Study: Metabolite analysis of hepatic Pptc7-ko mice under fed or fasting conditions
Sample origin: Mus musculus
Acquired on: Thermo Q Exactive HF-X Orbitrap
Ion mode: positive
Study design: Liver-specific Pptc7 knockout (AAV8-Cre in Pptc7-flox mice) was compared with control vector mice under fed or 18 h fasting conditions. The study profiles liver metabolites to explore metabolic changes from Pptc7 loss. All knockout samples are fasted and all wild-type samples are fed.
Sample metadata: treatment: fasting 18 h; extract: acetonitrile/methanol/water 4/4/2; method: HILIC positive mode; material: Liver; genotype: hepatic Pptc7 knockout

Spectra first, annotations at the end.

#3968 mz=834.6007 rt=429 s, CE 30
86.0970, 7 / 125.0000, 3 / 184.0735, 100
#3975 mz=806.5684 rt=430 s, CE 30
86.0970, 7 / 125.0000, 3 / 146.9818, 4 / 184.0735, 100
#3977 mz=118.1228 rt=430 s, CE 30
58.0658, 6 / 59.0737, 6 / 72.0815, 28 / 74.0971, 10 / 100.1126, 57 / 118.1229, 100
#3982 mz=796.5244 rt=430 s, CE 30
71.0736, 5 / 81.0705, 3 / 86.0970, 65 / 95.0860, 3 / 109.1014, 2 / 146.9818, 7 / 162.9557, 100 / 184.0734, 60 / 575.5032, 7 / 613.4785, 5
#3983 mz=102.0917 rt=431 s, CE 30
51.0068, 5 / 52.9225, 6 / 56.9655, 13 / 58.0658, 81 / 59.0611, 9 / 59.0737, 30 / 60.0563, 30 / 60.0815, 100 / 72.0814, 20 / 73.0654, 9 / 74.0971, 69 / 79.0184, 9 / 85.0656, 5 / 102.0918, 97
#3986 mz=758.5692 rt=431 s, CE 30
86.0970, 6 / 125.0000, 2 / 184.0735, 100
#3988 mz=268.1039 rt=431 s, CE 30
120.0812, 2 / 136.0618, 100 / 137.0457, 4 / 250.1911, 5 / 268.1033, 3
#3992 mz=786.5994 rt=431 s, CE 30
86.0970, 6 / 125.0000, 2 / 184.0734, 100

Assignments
3968 (834.6007): PC 40:6, C48H84NO8P, [M+H]+; phosphatidylcholine by its class-specific fragments.
Assigned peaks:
- 86.0970 C5H12N+
- 184.0735 C5H15NO4P+
3975 (806.5684): Lipid PC 38:6 (C46H80NO8P, [M+H]+); chains and positions are not fixed. (p = 0.97).
Assigned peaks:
- 86.0970 C5H12N+
- 184.0735 C5H15NO4P+
3977 (118.1228): [M+H]+ of C6H15NO: N,N-Diethylethanolamine, CCN(CC)CCO, or an isomer much like it. (p = 0.94).
Assigned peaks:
- 58.0658 C3H8N+
- 72.0815 C4H10N+
- 74.0971 C4H12N+
- 100.1126 C6H14N+
- 118.1229 C6H16NO+ precursor
Structure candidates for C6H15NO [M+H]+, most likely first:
- 0.45 N,N-Diethylethanolamine, CCN(CC)CCO
- 0.55 something else
3982 (796.5244): Lipid PC 34:2 (C42H80NO8P, [M+K]+); chains and positions are not fixed. Another ion of the same compound would help confirm this.
Assigned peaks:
- 86.0970 C5H12N+
- 162.9557 C2H5KO4P+
3983 (102.0917): The ion is C5H12NO+.
Assigned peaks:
- 58.0658 C3H8N+
- 60.0815 C3H10N+
- 72.0814 C4H10N+
- 73.0654 C4H9O+
- 74.0971 C4H12N+
- 85.0656 C5H9O+
- 102.0918 C5H12NO+ precursor
3986 (758.5692): Lipid PC 34:2 (C42H80NO8P, [M+H]+); chains and positions are not fixed.
Assigned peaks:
- 86.0970 C5H12N+
- 184.0735 C5H15NO4P+
3988 (268.1039): Likely formula C10H13N5O4 ([M+H]+, ion C10H14N5O4+). (p = 0.95).
Assigned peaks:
- 136.0618 C5H6N5+
- 137.0457 C5H5N4O+
- 268.1033 C10H14N5O4+ precursor
Structure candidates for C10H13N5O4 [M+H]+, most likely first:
- 0.33 Adenosine, Nc1ncnc2c1ncn2C1OC(CO)C(O)C1O
- 0.07 2-(hydroxymethyl)-5-(2-imino-1H-purin-9-yl)oxolane-3,4-diol, N=c1nc2c(c[nH]1)ncn2C1OC(CO)C(O)C1O
- 0.05 2-(6-aminopurin-9-yl)oxane-3,4,5-triol, Nc1ncnc2c1ncn2C1OCC(O)C(O)C1O
- 0.55 something else
3992 (786.5994): Lipid: PC 36:2 (C44H84NO8P, [M+H]+).
Assigned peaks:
- 86.0970 C5H12N+
- 184.0734 C5H15NO4P+
